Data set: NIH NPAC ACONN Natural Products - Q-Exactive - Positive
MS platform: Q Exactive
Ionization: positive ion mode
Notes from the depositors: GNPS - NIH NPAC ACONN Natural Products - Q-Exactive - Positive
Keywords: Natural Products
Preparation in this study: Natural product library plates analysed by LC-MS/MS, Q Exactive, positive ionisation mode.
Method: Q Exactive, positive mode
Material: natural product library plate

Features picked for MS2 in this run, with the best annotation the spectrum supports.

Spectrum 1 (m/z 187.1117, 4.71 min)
57.034[5] (C3H5O+)
105.070[5] (C8H9+ (C5H6O lost))
129.070[19] (C10H9+ (C3H6O lost))
131.085[14] (C10H11+ (C3H4O lost))
141.070[7] (C11H9+ (C2H6O lost))
143.085[8] (C11H11+ (C2H4O lost))
144.093[6]
145.101[37] (C11H13+ (C2H2O lost))
154.078[16] (C12H10+•)
159.117[100] (C12H15+ (CO lost))
169.101[42] (C13H13+ (H2O lost))
172.088[22] (C12H12O+•)
187.112[88] (precursor)
Annotation: Composition C13H15O+; not identified further. Estimated probability 0.99.

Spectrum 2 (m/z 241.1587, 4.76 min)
84.960[18]
143.086[8] (C11H11+ (C6H10O lost))
154.077[5]
157.101[16] (C12H13+ (C5H8O lost))
162.973[9]
169.101[83] (C13H13+ (C4H8O lost))
170.109[11] (C13H14+•)
171.117[11] (C13H15+ (C4H6O lost))
173.096[15] (C12H13O+ (C5H8 lost))
180.984[26]
181.101[16] (C14H13+ (C3H8O lost))
183.117[33] (C14H15+ (C3H6O lost))
185.096[6] (C13H13O+ (C4H8 lost))
193.101[18] (C15H13+ (C2H8O lost))
194.109[6]
195.117[12] (C15H15+ (C2H6O lost))
197.132[15] (C15H17+ (C2H4O lost))
199.148[30] (C15H19+ (C2H2O lost))
208.125[25] (C16H16+•)
223.148[100] (C17H19+ (H2O lost))
241.159[74] (precursor)
Annotation: Composition C17H21O+; not identified further. Estimated probability 0.99.
Chance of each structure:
CC(=O)C(C)=CC(C)c1ccc(C)cc1C=CCO as [M+H-H2O]+, p=0.18
CC(=O)C(C)C(O)C(C)c1ccc(C)cc1C=CCO as [M+H-2H2O]+, p=0.11
something else, p=0.71

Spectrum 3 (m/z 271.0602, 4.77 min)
107.049[21] (C7H7O+)
121.028[100] (C7H5O2+)
123.044[16] (C7H7O2+)
177.054[18]
229.086[52]
271.060[94] (precursor)
Annotation: Composition C15H11O5+; not identified further. Estimated probability 1.00.

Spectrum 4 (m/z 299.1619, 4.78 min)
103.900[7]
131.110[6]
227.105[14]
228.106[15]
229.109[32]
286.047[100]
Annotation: No annotation.

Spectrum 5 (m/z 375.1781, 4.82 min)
63.044[6] (C2H7O2+)
75.049[6]
131.118[13]
317.135[15] (C16H22NaO5+ (C3H6O lost))
357.168[8] (C19H26NaO5+ (H2O lost))
375.178[100] (precursor)
Annotation: Composition C19H28NaO6+; not identified further. Estimated probability 0.94.

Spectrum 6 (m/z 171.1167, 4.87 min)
129.070[3] (C10H9+ (C3H6 lost))
141.070[3] (C11H9+ (C2H6 lost))
142.077[3]
143.085[22] (C11H11+ (C2H4 lost))
156.093[73] (C12H12+•)
171.117[100] (precursor)
Annotation: Composition C13H15+; not identified further. Estimated probability 0.99.

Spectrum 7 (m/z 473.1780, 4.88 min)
105.070[5] (C8H9+)
119.048[4] (C8H7O+)
119.086[4] (C9H11+)
119.850[4]
129.926[4]
143.086[12] (C11H11+)
147.045[7] (C9H7O2+)
147.080[9] (C10H11O+)
156.094[5]
171.117[18] (C13H15+)
181.101[23] (C14H13+)
197.042[11] (C7H10NaO5+)
199.112[33] (C14H15O+)
209.096[5] (C15H13O+)
227.106[16] (C15H15O2+)
299.125[100] (C16H20NaO4+)
473.178[18] (precursor)
Annotation: Ion C23H30NaO9+, likely [M+Na]+ of C23H30O9; structure open. Class: Prenol lipids. Estimated probability 0.95.
Chance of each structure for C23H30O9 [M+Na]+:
C=CC1(C)CC(OC(=O)C(=C)C(O)COC(C)=O)C(C(=C)C(=O)OC)C(=O)C1C(=C)CO (in silico), p=0.13
C#CC1(C)CC(OC(=O)C(=CCOC(C)=O)CO)C(C(=C)C(=O)OC)C(O)C1C(=C)CO (in silico), p=0.07
something else, p=0.80

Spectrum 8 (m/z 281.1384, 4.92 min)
85.065[60] (C5H9O+)
97.065[5] (C6H9O+)
99.044[15] (C5H7O2+)
105.070[12] (C8H9+)
107.085[11] (C8H11+)
109.065[8] (C7H9O+)
113.060[21] (C6H9O2+)
119.086[11] (C9H11+)
133.065[6] (C9H9O+)
135.081[8] (C9H11O+)
142.077[5]
145.064[6] (C10H9O+)
147.081[14] (C10H11O+)
157.101[6] (C12H13+)
161.096[12] (C11H13O+)
173.096[6] (C12H13O+)
175.075[34] (C11H11O2+)
175.111[9] (C12H15O+)
185.095[10] (C13H13O+ (C2H8O4 lost))
189.091[17] (C12H13O2+ (C3H8O3 lost))
203.107[13] (C13H15O2+ (C2H6O3 lost))
213.089[5]
231.102[23] (C14H15O3+ (CH6O2 lost))
233.118[6] (C14H17O3+ (CH4O2 lost))
235.133[100] (C14H19O3+ (CH2O2 lost))
245.119[6]
263.128[37] (C15H19O4+ (H2O lost))
281.138[74] (precursor)
Annotation: Composition C15H21O5+; not identified further. Estimated probability 0.99.

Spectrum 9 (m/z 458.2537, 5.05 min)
93.070[86] (C7H9+)
107.049[30] (C7H7O+)
109.065[31] (C7H9O+)
119.086[31] (C9H11+)
121.065[38] (C8H9O+)
121.101[37] (C9H13+)
133.101[46] (C10H13+)
157.101[25] (C12H13+)
171.117[24] (C13H15+)
187.112[25] (C13H15O+)
195.117[26] (C15H15+)
197.132[100] (C15H17+)
199.111[34] (C14H15O+)
211.148[42] (C16H19+)
213.128[26] (C15H17O+)
215.143[64] (C15H19O+)
225.127[23] (C16H17O+)
227.107[23] (C15H15O2+)
239.143[60] (C17H19O+)
256.169[42] (C17H22NO+)
257.154[36] (C17H21O2+)
267.138[62] (C18H19O2+)
274.180[39] (C17H24NO2+)
299.163[26] (C19H23O3+)
404.221[26] (C26H30NO3+ (3 H2O lost))
422.234[39] (C26H32NO4+ (2 H2O lost))
440.243[49] (C26H34NO5+ (H2O lost))
458.252[65] (precursor)
Annotation: Ion formula probably C26H36NO6+. Estimated probability 0.79.

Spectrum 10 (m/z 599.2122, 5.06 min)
79.054[14] (C6H7+)
91.054[5] (C7H7+)
93.070[57] (C7H9+)
105.070[6] (C8H9+)
107.086[11] (C8H11+)
121.101[60] (C9H13+)
131.086[5] (C10H11+)
149.096[16] (C10H13O+)
271.060[4] (C15H11O5+)
283.060[16] (C16H11O5+)
295.060[17] (C17H11O5+)
313.071[100] (C17H13O6+)
325.070[8] (C18H13O6+)
337.071[13] (C19H13O6+)
361.070[5] (C21H13O6+)
379.080[6]
415.103[7] (C21H19O9+)
Annotation: Ion C31H35O12+, likely [M+H]+ of C31H34O12; structure open. Class: Flavonoids. Estimated probability 0.99.
Chance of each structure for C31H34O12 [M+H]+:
C=CC(C)(O)CCC=C(C)C(=O)OCC1OC(c2c(O)cc(O)c3c(=O)cc(-c4ccc(O)cc4)oc23)C(O)C(O)C1O, p=0.45
C=CC(C)(O)CCC=C(C)C(=O)OCC1OC(c2c(O)cc3oc(-c4ccc(O)cc4)cc(=O)c3c2O)C(O)C(O)C1O, p=0.10
something else, p=0.45

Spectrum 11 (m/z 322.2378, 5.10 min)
58.066[2] (C3H8N+)
85.101[5] (C6H13+)
113.096[5] (C7H13O+)
124.076[4] (C7H10NO+)
134.096[9] (C9H12N+)
135.080[9] (C9H11O+)
136.076[9] (C8H10NO+)
148.076[3] (C9H10NO+)
152.107[33] (C9H14NO+)
155.143[4] (C10H19O+)
180.102[3] (C10H14NO2+)
246.185[7] (C16H24NO+ (C3H8O2 lost))
264.196[37] (C16H26NO2+ (C3H6O lost))
265.204[1]
322.238[100] (precursor)
Annotation: Composition C19H32NO3+; not identified further. Estimated probability 0.97.
Chance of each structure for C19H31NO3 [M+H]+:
CCCCCCC1(C)OC(C)(C)OC1C1=CC(=C(C)C)NC1=O, p=0.20
something else, p=0.80

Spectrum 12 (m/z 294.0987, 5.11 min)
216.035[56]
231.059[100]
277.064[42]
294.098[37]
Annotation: Unknown.

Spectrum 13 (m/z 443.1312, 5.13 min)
62.940[5]
104.047[6]
112.849[6]
157.047[21] (C5H10NaO4+)
227.071[38] (C14H11O3+)
230.267[6]
245.081[58] (C14H13O4+)
309.073[100] (C16H14NaO5+)
443.132[39] (precursor)
Annotation: Ion C21H24NaO9+, likely [M+Na]+ of C21H24O9; structure open. Class: Coumarins and derivatives. Estimated probability 0.99.

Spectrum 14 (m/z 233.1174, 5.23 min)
55.055[8] (C4H7+)
67.055[7] (C5H7+)
69.070[6] (C5H9+)
95.085[5] (C7H11+)
107.049[10] (C7H7O+)
131.049[5] (C9H7O+)
133.065[10] (C9H9O+)
145.065[29] (C10H9O+ (C4H8O2 lost))
147.044[7] (C9H7O2+ (C5H10O lost))
149.023[5] (C8H5O3+ (C6H12 lost))
149.059[5] (C9H9O2+ (C5H8O lost))
151.039[70] (C8H7O3+ (C6H10 lost))
157.064[5] (C11H9O+ (C3H8O2 lost))
159.044[9] (C10H7O2+ (C4H10O lost))
159.081[6] (C11H11O+ (C3H6O2 lost))
161.060[9] (C10H9O2+ (C4H8O lost))
165.054[7] (C9H9O3+ (C5H8 lost))
169.101[5] (C13H13+ (CH2O2 + H2O lost))
173.060[15] (C11H9O2+ (C3H8O lost))
173.096[10] (C12H13O+ (C2H4O2 lost))
177.055[32] (C10H9O3+ (C4H8 lost))
179.085[15] (C14H11+ (3 H2O lost))
182.073[9] (C13H10O+•)
187.111[13] (C13H15O+ (CH2O2 lost))
191.070[6] (C11H11O3+ (C3H6 lost))
197.096[64] (C14H13O+ (2 H2O lost))
215.107[45] (C14H15O2+ (H2O lost))
233.117[100] (precursor)
Annotation: Composition C14H17O3+; not identified further. Estimated probability 1.00.

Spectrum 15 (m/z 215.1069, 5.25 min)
55.055[6] (C4H7+)
67.055[11] (C5H7+)
105.034[6] (C7H5O+)
105.070[5] (C8H9+)
107.049[6] (C7H7O+)
117.070[9] (C9H9+ (C5H6O2 lost))
131.049[11] (C9H7O+ (C5H8O lost))
131.086[5] (C10H11+ (C4H4O2 lost))
133.065[5] (C9H9O+ (C5H6O lost))
145.065[35] (C10H9O+ (C4H6O lost))
147.117[6]
149.060[5] (C9H9O2+ (C5H6 lost))
151.039[9]
157.065[5] (C11H9O+ (C3H6O lost))
159.044[7] (C10H7O2+ (C4H8 lost))
159.080[10] (C11H11O+ (C3H4O lost))
159.117[5] (C12H15+ (C2O2 lost))
161.060[8] (C10H9O2+ (C4H6 lost))
169.101[7] (C13H13+ (CH2O2 lost))
173.060[25] (C11H9O2+ (C3H6 lost))
173.096[9] (C12H13O+ (C2H2O lost))
177.055[19]
179.085[22] (C14H11+ (2 H2O lost))
182.072[11] (C13H10O+•)
187.112[19] (C13H15O+ (CO lost))
191.070[6]
197.096[100] (C14H13O+ (H2O lost))
215.107[93] (precursor)
Annotation: Composition C14H15O2+; not identified further. Estimated probability 1.00. Possibly an in-source product of 14.

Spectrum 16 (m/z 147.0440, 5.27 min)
91.054[40] (C7H7+ (C2O2 lost))
119.049[100] (C8H7O+ (CO lost))
124.015[12]
147.044[80] (precursor)
Annotation: Composition C9H7O2+; not identified further. Estimated probability 1.00.

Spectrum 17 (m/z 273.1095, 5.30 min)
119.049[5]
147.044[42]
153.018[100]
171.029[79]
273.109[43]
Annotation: Not annotated.

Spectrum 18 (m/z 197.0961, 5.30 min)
141.070[2] (C11H9+ (C3H4O lost))
154.077[2]
155.085[2] (C12H11+ (C2H2O lost))
167.086[7] (C13H11+ (CH2O lost))
169.101[8] (C13H13+ (CO lost))
178.078[3]
179.085[35] (C14H11+ (H2O lost))
181.065[3] (C13H9O+ (CH4 lost))
182.073[17] (C13H10O+•)
183.013[3]
197.096[100] (precursor)
Annotation: Composition C14H13O+; not identified further. Estimated probability 0.99. May be an in-source fragment of 15.

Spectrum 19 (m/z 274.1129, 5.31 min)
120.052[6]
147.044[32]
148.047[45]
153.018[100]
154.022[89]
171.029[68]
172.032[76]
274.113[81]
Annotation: Not annotated.

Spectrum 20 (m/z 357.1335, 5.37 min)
59.050[4]
64.092[2]
84.080[2]
147.044[46] (C9H7O2+)
149.033[3]
165.018[24] (C8H5O4+)
177.054[7] (C10H9O3+)
183.028[14] (C8H7O5+)
188.873[2]
191.070[6] (C11H11O3+)
219.066[3] (C12H11O4+)
237.075[7] (C12H13O5+)
245.079[4]
263.071[3]
281.081[7] (C17H13O4+ (C3H8O2 lost))
285.076[13] (C16H13O5+ (C4H8O lost))
297.112[8] (C18H17O4+ (C2H4O2 lost))
303.958[3]
346.892[2]
357.133[100] (precursor)
Annotation: [M+H]+ of C20H20O6; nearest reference CC(C)(O)C1Oc2cc3c(cc2C1O)C(=O)CC(c1ccc(O)cc1)O3, or a close isomer. Compound class: Phenylpropanoids and polyketides / Flavonoids.

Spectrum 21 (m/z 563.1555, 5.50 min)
103.054[13] (C8H7+)
131.049[100] (C9H7O+)
283.061[7] (C16H11O5+)
295.060[35] (C17H11O5+)
313.069[9] (C17H13O6+)
337.071[6] (C19H13O6+)
Annotation: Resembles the [M+H]+ spectrum of Vitexin 2''-O-p-coumarate (O=C(C=Cc1ccc(O)cc1)OC1C(c2c(O)cc(O)c3c(=O)cc(-c4ccc(O)cc4)oc23)OC(CO)C(O)C1O, m/z 579.1497); the precursor differs by -O. Formula C30H26O11, [M+H]+. The formula is firmer than the structure.

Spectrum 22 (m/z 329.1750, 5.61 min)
93.070[26] (C7H9+)
119.086[28] (C9H11+)
131.086[32] (C10H11+)
135.080[29] (C9H11O+)
144.093[38] (C11H12+•)
145.102[32] (C11H13+)
157.101[72] (C12H13+)
169.101[29] (C13H13+)
173.096[30] (C12H13O+)
183.117[38] (C14H15+)
185.132[60] (C14H17+)
197.096[90] (C14H13O+)
199.111[27] (C14H15O+)
209.132[32] (C16H17+)
211.112[100] (C15H15O+)
212.120[84] (C15H16O+•)
213.127[41] (C15H17O+)
223.111[52] (C16H15O+)
229.123[48] (C15H17O2+)
230.130[65] (C15H18O2+•)
237.127[28] (C17H17O+ (C3H8O3 lost))
247.149[32] (C19H19+ (CH6O4 lost))
260.121[30]
265.159[65] (C19H21O+ (CH2O2 + H2O lost))
275.143[66] (C20H19O+ (3 H2O lost))
293.154[80] (C20H21O2+ (2 H2O lost))
311.165[36] (C20H23O3+ (H2O lost))
329.175[97] (precursor)
Annotation: Composition C20H25O4+; not identified further. Estimated probability 1.00.
